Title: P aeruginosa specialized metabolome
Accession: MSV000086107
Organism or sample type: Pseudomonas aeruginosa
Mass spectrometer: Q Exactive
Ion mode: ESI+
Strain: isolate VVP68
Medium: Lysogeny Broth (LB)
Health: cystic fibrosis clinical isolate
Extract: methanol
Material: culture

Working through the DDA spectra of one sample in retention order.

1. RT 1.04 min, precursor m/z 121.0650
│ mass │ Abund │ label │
│ 53.039 │ 4 │ C4H5+ │
│ 75.063 │ 2 │  │
│ 77.039 │ 2 │ C6H5+ │
│ 91.054 │ 29 │ C7H7+ │
│ 93.070 │ 42 │ C7H9+ │
│ 95.049 │ 18 │ C6H7O+ │
│ 103.054 │ 39 │ C8H7+ │
│ 104.058 │ 3 │  │
│ 105.045 │ 6 │  │
│ 121.065 │ 100 │ C8H9O+ precursor │
Annotation?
Composition C8H9O+; not identified further. Estimated probability 1.00.

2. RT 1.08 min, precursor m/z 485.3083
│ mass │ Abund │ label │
│ 69.070 │ 4 │ C5H9+ │
│ 70.065 │ 40 │ C4H8N+ │
│ 84.044 │ 4 │ C4H6NO+ │
│ 84.081 │ 15 │ C5H10N+ │
│ 86.096 │ 70 │ C5H12N+ │
│ 101.107 │ 4 │ C5H13N2+ │
│ 129.102 │ 12 │ C6H13N2O+ │
│ 130.086 │ 7 │ C6H12NO2+ │
│ 131.118 │ 14 │ C6H15N2O+ │
│ 147.113 │ 11 │ C6H15N2O2+ │
│ 166.086 │ 3 │  │
│ 208.097 │ 3 │ C11H14NO3+ │
│ 225.123 │ 3 │  │
│ 226.155 │ 5 │ C11H20N3O2+ │
│ 242.150 │ 3 │  │
│ 244.165 │ 24 │ C11H22N3O3+ │
│ 355.198 │ 3 │ C16H27N4O5+ │
│ 485.308 │ 100 │ C22H41N6O6+ precursor │
Annotation?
Likely formula C22H40N6O6 ([M+H]+, ion C22H41N6O6+). Class: Polypeptides. Estimated probability 0.99.
Ranked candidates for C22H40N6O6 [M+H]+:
- CCC(C)C(N)C(=O)NC(CCC(N)=O)C(=O)N1CCCC1C(=O)NC(CCCCN)C(=O)O (in silico): 0.17
- CC(C)CC(N)C(=O)NC(CCC(N)=O)C(=O)N1CCCC1C(=O)NC(CCCCN)C(=O)O (in silico): 0.03
- not listed: 0.80

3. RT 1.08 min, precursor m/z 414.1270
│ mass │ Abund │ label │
│ 60.045 │ 6 │ C2H6NO+ │
│ 70.029 │ 14 │ C3H4NO+ │
│ 70.065 │ 9 │ C4H8N+ │
│ 72.081 │ 40 │ C4H10N+ │
│ 84.044 │ 15 │ C4H6NO+ │
│ 96.081 │ 8 │ C6H10N+ │
│ 102.055 │ 12 │ C4H8NO2+ │
│ 112.076 │ 8 │ C6H10NO+ │
│ 113.107 │ 9 │ C6H13N2+ │
│ 130.050 │ 14 │ C5H8NO3+ │
│ 141.102 │ 67 │ C7H13N2O+ │
│ 148.060 │ 24 │ C5H10NO4+ │
│ 159.113 │ 37 │ C7H15N2O2+ │
│ 169.097 │ 11 │ C8H13N2O2+ │
│ 187.108 │ 10 │ C8H15N2O3+ │
│ 267.074 │ 7 │ C8H16N2O6P+ │
│ 316.150 │ 100 │ C13H22N3O6+ │
│ 414.126 │ 21 │ C13H25N3O10P+ precursor │
Identity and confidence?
Likely formula C13H24N3O10P ([M+H]+, ion C13H25N3O10P+). Estimated probability 0.97.
Ranked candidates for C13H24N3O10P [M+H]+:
- CC(C)C(NC(=O)C(N)COP(=O)(O)O)C(=O)NC(CCC(=O)O)C(=O)O (in silico): 0.21
- not listed: 0.79

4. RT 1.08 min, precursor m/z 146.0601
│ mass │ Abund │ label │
│ 72.081 │ 2 │  │
│ 84.081 │ 14 │  │
│ 86.060 │ 2 │  │
│ 91.054 │ 4 │ C7H7+ │
│ 103.054 │ 1 │  │
│ 112.112 │ 1 │  │
│ 117.057 │ 1 │  │
│ 118.065 │ 7 │ C8H8N+ │
│ 128.049 │ 20 │ C9H6N+ │
│ 129.102 │ 3 │  │
│ 146.060 │ 100 │ C9H8NO+ precursor │
What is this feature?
Composition C9H8NO+; not identified further. Possibly formed in the source. Estimated probability 0.97.

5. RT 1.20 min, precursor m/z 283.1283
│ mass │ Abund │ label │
│ 56.050 │ 16 │  │
│ 58.065 │ 5 │  │
│ 70.065 │ 4 │  │
│ 74.060 │ 100 │ C3H8NO+ │
│ 84.044 │ 4 │  │
│ 119.049 │ 5 │ C8H7O+ │
│ 123.044 │ 5 │ C7H7O2+ │
│ 136.062 │ 6 │  │
│ 136.076 │ 31 │ C8H10NO+ │
│ 147.044 │ 4 │ C9H7O2+ │
│ 165.054 │ 21 │ C9H9O3+ │
│ 170.042 │ 5 │  │
│ 182.081 │ 43 │ C9H12NO3+ │
│ 237.124 │ 9 │ C12H17N2O3+ │
│ 265.117 │ 8 │  │
│ 283.127 │ 80 │ C13H19N2O5+ precursor │
Identity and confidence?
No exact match. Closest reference: Ser-Tyr, NC(CO)C(=O)NC(Cc1ccc(O)cc1)C(=O)O ([M+H]+ 269.1132), shifted by +14.0157 (+CH2). That gives C13H18N2O5 ([M+H]+). Likely change: one more CH2 (methylated form or homolog). The formula is firmer than the structure.

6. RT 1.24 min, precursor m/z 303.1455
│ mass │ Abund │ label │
│ 74.024 │ 7 │ C2H4NO2+ │
│ 86.096 │ 76 │ C5H12N+ │
│ 87.055 │ 19 │ C3H7N2O+ │
│ 88.039 │ 4 │ C3H6NO2+ │
│ 110.071 │ 27 │ C5H8N3+ │
│ 116.034 │ 4 │  │
│ 133.061 │ 100 │ C4H9N2O3+ │
│ 143.118 │ 59 │ C7H15N2O+ │
│ 171.113 │ 18 │ C8H15N2O2+ │
│ 201.123 │ 6 │  │
What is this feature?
Best formula C15H18N4O3 as [M+H]+; not identified further.

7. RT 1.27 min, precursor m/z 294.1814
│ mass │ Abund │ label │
│ 84.044 │ 4 │  │
│ 84.081 │ 100 │ C5H10N+ │
│ 86.096 │ 6 │ C5H12N+ │
│ 88.039 │ 6 │ C3H6NO2+ │
│ 101.107 │ 4 │  │
│ 120.081 │ 25 │ C8H10N+ │
│ 129.102 │ 18 │ C6H13N2O+ │
│ 130.050 │ 8 │ C5H8NO3+ │
│ 147.076 │ 10 │ C5H11N2O3+ │
│ 147.113 │ 4 │ C6H15N2O2+ │
│ 230.138 │ 8 │  │
│ 258.133 │ 9 │  │
│ 276.144 │ 21 │  │
│ 277.155 │ 6 │ C15H21N2O3+ │
│ 294.181 │ 29 │ C15H24N3O3+ precursor │
What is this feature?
Composition C15H24N3O3+; not identified further. Class: Carboxylic acids and derivatives. Estimated probability 1.00.

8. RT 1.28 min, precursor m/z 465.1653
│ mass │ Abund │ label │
│ 56.050 │ 73 │ C3H6N+ │
│ 70.065 │ 14 │ C4H8N+ │
│ 74.060 │ 15 │ C3H8NO+ │
│ 82.065 │ 21 │ C5H8N+ │
│ 84.044 │ 33 │ C4H6NO+ │
│ 102.055 │ 13 │ C4H8NO2+ │
│ 104.053 │ 24 │ C4H10NS+ │
│ 127.087 │ 100 │ C6H11N2O+ │
│ 134.045 │ 35 │ C4H8NO4+ │
│ 175.090 │ 36 │ C7H15N2OS+ │
│ 199.107 │ 12 │ C9H15N2O3+ │
│ 203.085 │ 15 │  │
│ 227.066 │ 12 │ C9H11N2O5+ │
│ 245.076 │ 37 │ C9H13N2O6+ │
│ 263.085 │ 45 │  │
│ 332.127 │ 24 │ C13H22N3O5S+ │
│ 350.138 │ 15 │ C13H24N3O6S+ │
│ 465.161 │ 48 │ C17H29N4O9S+ precursor │
Which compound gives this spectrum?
Likely formula C17H28N4O9S ([M+H]+, ion C17H29N4O9S+). Class: Polypeptides. Estimated probability 1.00.
Ranked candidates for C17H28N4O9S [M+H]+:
- CSCCC(NC(=O)C(C)N)C(=O)NC(CCC(=O)O)C(=O)NC(CC(=O)O)C(=O)O (in silico): 0.11
- not listed: 0.89

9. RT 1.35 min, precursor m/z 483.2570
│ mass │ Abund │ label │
│ 70.065 │ 4 │ C4H8N+ │
│ 84.044 │ 23 │ C4H6NO+ │
│ 84.081 │ 60 │ C5H10N+ │
│ 116.071 │ 4 │  │
│ 129.066 │ 12 │ C5H9N2O2+ │
│ 129.102 │ 100 │ C6H13N2O+ │
│ 240.134 │ 9 │ C11H18N3O3+ │
│ 483.256 │ 85 │ C21H35N6O7+ precursor │
Which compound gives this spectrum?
Composition C21H35N6O7+; not identified further. Estimated probability 0.98.

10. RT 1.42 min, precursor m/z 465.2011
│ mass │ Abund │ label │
│ 56.050 │ 96 │ C3H6N+ │
│ 70.065 │ 21 │ C4H8N+ │
│ 74.060 │ 26 │ C3H8NO+ │
│ 116.071 │ 8 │ C5H10NO2+ │
│ 120.048 │ 9 │ C4H10NOS+ │
│ 125.071 │ 10 │ C6H9N2O+ │
│ 130.086 │ 12 │ C6H12NO2+ │
│ 157.097 │ 6 │ C7H13N2O2+ │
│ 171.077 │ 11 │ C7H11N2O3+ │
│ 175.108 │ 6 │ C7H15N2O3+ │
│ 181.097 │ 23 │ C9H13N2O2+ │
│ 185.092 │ 8 │ C8H13N2O3+ │
│ 199.108 │ 20 │ C9H15N2O3+ │
│ 245.096 │ 5 │  │
│ 263.105 │ 19 │ C10H19N2O4S+ │
│ 350.138 │ 21 │ C13H24N3O6S+ │
│ 447.188 │ 6 │  │
│ 465.201 │ 100 │ C18H33N4O8S+ precursor │
Identity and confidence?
Likely formula C18H32N4O8S ([M+H]+, ion C18H33N4O8S+). Class: Polypeptides. Estimated probability 0.99.
Ranked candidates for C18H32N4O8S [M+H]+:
- CC(O)C(N)C(=O)NC(C(=O)NC(CCS(C)=O)C(=O)N1CCCC1C(=O)O)C(C)O (in silico): 0.13
- not listed: 0.87

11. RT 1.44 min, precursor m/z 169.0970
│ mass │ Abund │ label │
│ 70.065 │ 87 │ C4H8N+ │
│ 72.044 │ 11 │ C3H6NO+ │
│ 96.081 │ 5 │ C6H10N+ │
│ 98.060 │ 26 │ C5H8NO+ │
│ 120.081 │ 7 │  │
│ 121.084 │ 49 │  │
│ 122.088 │ 6 │  │
│ 123.091 │ 10 │  │
│ 141.102 │ 7 │ C7H13N2O+ │
│ 169.097 │ 100 │ C8H13N2O2+ precursor │
What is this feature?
Likely formula C8H12N2O2 ([M+H]+, ion C8H13N2O2+). Class: Carboxylic acids and derivatives. Estimated probability 0.95.
Ranked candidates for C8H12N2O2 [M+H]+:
- Cyclo(-Ala-Pro), CC1N=C(O)C2CCCN2C1=O: 0.48
- not listed: 0.52

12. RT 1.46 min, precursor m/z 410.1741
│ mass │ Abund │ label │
│ 120.081 │ 7 │ C8H10N+ │
│ 125.071 │ 10 │ C6H9N2O+ │
│ 181.097 │ 100 │ C9H13N2O2+ │
│ 245.095 │ 57 │ C10H17N2O3S+ │
Best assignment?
Likely formula C19H27N3O5S ([M+H]+, ion C19H28N3O5S+). Class: Polypeptides. Estimated probability 0.96.
Ranked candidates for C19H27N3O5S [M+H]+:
- CS(=O)CCC(NC(=O)C1CCCN1)C(=O)NC(Cc1ccccc1)C(=O)O (in silico): 0.15
- CS(=O)CCC(N)C(=O)N1CCCC1C(=O)NC(Cc1ccccc1)C(=O)O (in silico): 0.05
- not listed: 0.80

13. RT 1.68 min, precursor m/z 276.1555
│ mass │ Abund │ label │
│ 56.050 │ 7 │ C3H6N+ │
│ 60.045 │ 17 │ C2H6NO+ │
│ 70.065 │ 8 │ C4H8N+ │
│ 72.081 │ 28 │ C4H10N+ │
│ 74.060 │ 45 │ C3H8NO+ │
│ 84.044 │ 9 │ C4H6NO+ │
│ 86.096 │ 58 │ C5H12N+ │
│ 87.055 │ 9 │ C3H7N2O+ │
│ 118.086 │ 18 │ C5H12NO2+ │
│ 120.081 │ 7 │ C8H10N+ │
│ 128.107 │ 10 │ C7H14NO+ │
│ 129.102 │ 20 │ C6H13N2O+ │
│ 131.081 │ 10 │ C5H11N2O2+ │
│ 138.055 │ 15 │ C7H8NO2+ │
│ 159.076 │ 29 │ C6H11N2O3+ │
│ 173.128 │ 100 │ C8H17N2O2+ │
│ 175.108 │ 18 │ C7H15N2O3+ │
│ 201.123 │ 27 │ C9H17N2O3+ │
Which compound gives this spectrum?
Likely formula C11H21N3O5 ([M+H]+, ion C11H22N3O5+). Estimated probability 0.98.

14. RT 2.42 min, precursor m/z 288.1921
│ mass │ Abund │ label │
│ 55.055 │ 3 │  │
│ 69.070 │ 6 │ C5H9+ │
│ 70.065 │ 8 │ C4H8N+ │
│ 72.081 │ 44 │ C4H10N+ │
│ 84.081 │ 5 │ C5H10N+ │
│ 86.096 │ 100 │ C5H12N+ │
│ 120.081 │ 4 │  │
│ 175.108 │ 13 │ C7H15N2O3+ │
│ 185.165 │ 42 │ C10H21N2O+ │
│ 213.160 │ 32 │ C11H21N2O2+ │
│ 288.192 │ 7 │ C13H26N3O4+ precursor │
What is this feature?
Likely formula C13H25N3O4 ([M+H]+, ion C13H26N3O4+). Class: Polypeptides. Estimated probability 1.00.
Ranked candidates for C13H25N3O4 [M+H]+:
- Ile-Val-Gly, CCC(C)C(N)C(=O)NC(C(=O)NCC(=O)O)C(C)C: 0.43
- Val-Ile-Gly, CCC(C)C(NC(=O)C(N)C(C)C)C(=O)NCC(=O)O: 0.04
- not listed: 0.53

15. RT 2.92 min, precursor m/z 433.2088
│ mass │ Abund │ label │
│ 70.065 │ 6 │ C4H8N+ │
│ 86.096 │ 11 │ C5H12N+ │
│ 118.065 │ 9 │ C8H8N+ │
│ 132.081 │ 4 │ C9H10N+ │
│ 144.081 │ 10 │ C10H10N+ │
│ 146.060 │ 51 │ C9H8NO+ │
│ 159.092 │ 6 │ C10H11N2+ │
│ 188.071 │ 100 │ C11H10NO2+ │
│ 205.097 │ 81 │ C11H13N2O2+ │
│ 433.207 │ 4 │ C21H29N4O6+ precursor │
Best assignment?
Likely formula C21H28N4O6 ([M+H]+, ion C21H29N4O6+). Estimated probability 0.94.

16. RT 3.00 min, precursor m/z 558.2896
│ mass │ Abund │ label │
│ 70.065 │ 100 │ C4H8N+ │
│ 84.044 │ 11 │ C4H6NO+ │
│ 86.096 │ 13 │ C5H12N+ │
│ 87.055 │ 4 │  │
│ 101.071 │ 6 │ C4H9N2O+ │
│ 115.087 │ 23 │ C5H11N2O+ │
│ 173.128 │ 8 │ C8H17N2O2+ │
│ 198.124 │ 9 │ C9H16N3O2+ │
│ 226.082 │ 3 │  │
│ 226.119 │ 24 │ C10H16N3O3+ │
│ 227.067 │ 5 │ C9H11N2O5+ │
│ 229.155 │ 3 │  │
│ 243.109 │ 11 │ C9H15N4O4+ │
│ 244.092 │ 6 │ C9H14N3O5+ │
│ 261.119 │ 5 │ C9H17N4O5+ │
│ 341.145 │ 3 │  │
│ 358.172 │ 42 │ C14H24N5O6+ │
│ 558.289 │ 54 │ C23H40N7O9+ precursor │
What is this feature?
Likely formula C23H39N7O9 ([M+H]+, ion C23H40N7O9+). Estimated probability 0.99.
Ranked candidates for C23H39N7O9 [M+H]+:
- CC(C)CC(NC(=O)C(N)CO)C(=O)N1CCCC1C(=O)NC(CCC(N)=O)C(=O)NC(CC(N)=O)C(=O)O: 0.11
- CCC(C)C(NC(=O)C(N)CO)C(=O)N1CCCC1C(=O)NC(CCC(N)=O)C(=O)NC(CC(N)=O)C(=O)O (in silico): 0.03
- not listed: 0.86

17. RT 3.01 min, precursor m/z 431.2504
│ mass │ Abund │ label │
│ 70.065 │ 100 │ C4H8N+ │
│ 74.060 │ 3 │  │
│ 86.096 │ 30 │ C5H12N+ │
│ 142.123 │ 4 │ C8H16NO+ │
│ 187.144 │ 4 │ C9H19N2O2+ │
│ 215.139 │ 4 │  │
│ 217.118 │ 87 │ C9H17N2O4+ │
│ 431.253 │ 14 │ C19H35N4O7+ precursor │
Annotation?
Likely formula C19H34N4O7 ([M+H]+, ion C19H35N4O7+). Class: Polypeptides. Estimated probability 1.00.
Ranked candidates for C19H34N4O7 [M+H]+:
- CCC(C)C(N)C(=O)NC(C(=O)N1CCCC1C(=O)NC(C(=O)O)C(C)O)C(C)O (in silico): 0.20
- not listed: 0.80

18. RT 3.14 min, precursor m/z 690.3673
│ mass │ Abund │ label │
│ 72.081 │ 29 │ C4H10N+ │
│ 74.060 │ 4 │ C3H8NO+ │
│ 84.081 │ 28 │ C5H10N+ │
│ 86.096 │ 42 │ C5H12N+ │
│ 88.039 │ 3 │ C3H6NO2+ │
│ 101.071 │ 4 │ C4H9N2O+ │
│ 129.102 │ 17 │ C6H13N2O+ │
│ 130.086 │ 13 │ C6H12NO2+ │
│ 142.123 │ 7 │ C8H16NO+ │
│ 147.113 │ 14 │ C6H15N2O2+ │
│ 173.129 │ 10 │ C8H17N2O2+ │
│ 187.145 │ 7 │ C9H19N2O2+ │
│ 197.129 │ 8 │ C10H17N2O2+ │
│ 201.123 │ 3 │ C9H17N2O3+ │
│ 215.139 │ 5 │ C10H19N2O3+ │
│ 262.140 │ 15 │ C10H20N3O5+ │
│ 377.167 │ 5 │  │
│ 690.367 │ 100 │ C29H52N7O12+ precursor │
What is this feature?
Likely formula C29H51N7O12 ([M+H]+, ion C29H52N7O12+). Estimated probability 0.93.

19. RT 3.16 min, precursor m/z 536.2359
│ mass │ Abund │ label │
│ 70.065 │ 10 │ C4H8N+ │
│ 84.044 │ 13 │ C4H6NO+ │
│ 91.054 │ 5 │ C7H7+ │
│ 116.071 │ 19 │ C5H10NO2+ │
│ 119.049 │ 6 │ C8H7O+ │
│ 136.076 │ 100 │ C8H10NO+ │
│ 147.044 │ 6 │ C9H7O2+ │
│ 181.097 │ 23 │ C9H13N2O2+ │
│ 227.103 │ 16 │ C10H15N2O4+ │
│ 245.113 │ 8 │ C10H17N2O5+ │
│ 275.103 │ 4 │ C14H15N2O4+ │
│ 292.129 │ 9 │ C14H18N3O4+ │
│ 421.172 │ 15 │ C19H25N4O7+ │
│ 536.235 │ 62 │ C24H34N5O9+ precursor │
Best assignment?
Likely formula C24H33N5O9 ([M+H]+, ion C24H34N5O9+). Estimated probability 0.96.
Ranked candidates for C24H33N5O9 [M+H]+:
- NC(=O)CCC(NC(=O)C(N)Cc1ccc(O)cc1)C(=O)NC(CCC(=O)O)C(=O)N1CCCC1C(=O)O (in silico): 0.23
- not listed: 0.77

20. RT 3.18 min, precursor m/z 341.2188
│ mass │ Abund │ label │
│ 70.065 │ 100 │ C4H8N+ │
│ 71.068 │ 6 │  │
│ 84.044 │ 4 │  │
│ 84.081 │ 11 │ C5H10N+ │
│ 86.096 │ 5 │ C5H12N+ │
│ 98.060 │ 4 │ C5H8NO+ │
│ 110.071 │ 22 │ C5H8N3+ │
│ 111.075 │ 3 │  │
│ 126.055 │ 4 │  │
│ 129.102 │ 7 │ C6H13N2O+ │
│ 130.087 │ 5 │ C6H12NO2+ │
│ 147.077 │ 7 │ C5H11N2O3+ │
│ 147.113 │ 8 │ C6H15N2O2+ │
│ 155.093 │ 3 │  │
│ 244.129 │ 10 │ C10H18N3O4+ │
│ 244.165 │ 16 │ C11H22N3O3+ │
│ 245.132 │ 7 │  │
│ 341.218 │ 46 │ C16H29N4O4+ precursor │
Identity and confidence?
Composition C16H29N4O4+; not identified further. Estimated probability 1.00.
